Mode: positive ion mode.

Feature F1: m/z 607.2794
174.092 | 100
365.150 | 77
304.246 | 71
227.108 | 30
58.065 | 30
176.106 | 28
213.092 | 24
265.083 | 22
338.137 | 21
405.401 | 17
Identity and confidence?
Fragments: 365.150 C21H21N2O4+, 174.092 C11H12NO+. [M+H]+ of C37H38N2O6: Cepharanthine, COc1ccc2cc1Oc1ccc(cc1)CC1c3c(cc4c(c3Oc3cc5c(cc3OC)CCN(C)C5C2)OCO4)CCN1C, or an isomer much like it. Class: Organooxygen compounds.
Candidates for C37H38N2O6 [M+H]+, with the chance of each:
  Cepharanthine, COc1ccc2cc1Oc1ccc(cc1)CC1c3c(cc4c(c3Oc3cc5c(cc3OC)CCN(C)C5C2)OCO4)CCN1C 0.45
  COc1ccc2cc1Oc1ccc(cc1)CC1c3cc(c(OC)cc3CCN1C)Oc1c3c(cc4c1C(C2)N(C)CC4)OCO3 0.20
  COc1cc2c3cc1Oc1c4c(cc5c1C(Cc1ccc(cc1)Oc1c(cccc1OC)CC3N(C)CC2)N(C)CC5)OCO4 0.04
  COc1ccc2cc1Oc1cccc(c1)CC1c3c(cc4c(c3Oc3cc5c(cc3OC)CCN(C)C5C2)OCO4)CCN1C 0.04
  something else 0.27

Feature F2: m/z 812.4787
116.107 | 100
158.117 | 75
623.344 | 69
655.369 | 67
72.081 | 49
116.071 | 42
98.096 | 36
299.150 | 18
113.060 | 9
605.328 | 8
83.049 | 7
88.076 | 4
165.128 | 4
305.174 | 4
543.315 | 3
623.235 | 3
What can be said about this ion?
Fragments: 655.369 C35H51N4O8+, 623.344 C34H47N4O7+, 158.117 C8H16NO2+, 116.107 C6H14NO+. [M+H]+ of C43H65N5O10: Telithromycin, CCC1OC(=O)C(C)C(=O)C(C)C(OC2OC(C)CC(N(C)C)C2O)C(C)(OC)CC(C)C(=O)C(C)C2N(CCCCn3cnc(-c4cccnc4)c3)C(=O)OC12C, or an isomer much like it. Class: Organooxygen compounds.
Candidates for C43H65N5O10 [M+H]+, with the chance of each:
  Telithromycin, CCC1OC(=O)C(C)C(=O)C(C)C(OC2OC(C)CC(N(C)C)C2O)C(C)(OC)CC(C)C(=O)C(C)C2N(CCCCn3cnc(-c4cccnc4)c3)C(=O)OC12C 0.46
  CCC1OC(=O)C(C)C(=O)C(C)C(OC2OC(C)CC(N(C)C)C2O)C(C)(OC)CC(C)C(=O)C(C)C2C1OC(=O)N2CCCCn1cnc(-c2ccc(C)nc2)c1 0.13
  CCC1OC(=O)C(C)C(=O)C(C)C(OC2OC(C)CC(N(C)C)C2O)C(C)(OC)CC(C)C(=O)CC2N(CCCCn3cnc(-c4ccncc4)c3)C(=O)OC12CC 0.08
  CCC1OC(=O)C(C)C(=O)C(C)C(OC2OC(C)CC(N(C)C)C2O)C(C)(OC)CC(C)C(=O)C(C)C2N(CCCCn3ccc(-c4cccnc4)n3)C(=O)OC12C 0.06
  CCC1OC(=O)C(C)C(=O)C(C)C(OC2OC(C)CC(N(C)C)C2O)C(C)(OC)CC(C)C(=O)C(C)C2N(CCCCn3cnc(-c4ccccc4)n3)C(=O)OC12C 0.05
  something else 0.22

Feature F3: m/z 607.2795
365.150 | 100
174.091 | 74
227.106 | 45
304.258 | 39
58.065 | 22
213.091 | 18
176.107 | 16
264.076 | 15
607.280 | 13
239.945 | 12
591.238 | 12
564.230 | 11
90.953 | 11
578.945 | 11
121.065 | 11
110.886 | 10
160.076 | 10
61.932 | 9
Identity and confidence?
Assigned ions: 365.150 C21H21N2O4+, 174.091 C11H12NO+. [M+H]+ of C37H38N2O6: Cepharanthine, COc1ccc2cc1Oc1ccc(cc1)CC1c3c(cc4c(c3Oc3cc5c(cc3OC)CCN(C)C5C2)OCO4)CCN1C, or an isomer much like it. Class: Organooxygen compounds.
Candidates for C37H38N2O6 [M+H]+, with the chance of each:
  Cepharanthine, COc1ccc2cc1Oc1ccc(cc1)CC1c3c(cc4c(c3Oc3cc5c(cc3OC)CCN(C)C5C2)OCO4)CCN1C 0.46
  COc1ccc2cc1Oc1ccc(cc1)CC1c3cc(c(OC)cc3CCN1C)Oc1c3c(cc4c1C(C2)N(C)CC4)OCO3 0.14
  COc1ccc2cc1Oc1ccc(cc1)CC1c3cc4c(c(c3CCN1C)Oc1cc3c(cc1OC)C(C2)N(C)CC3)OCO4 0.03
  something else 0.37
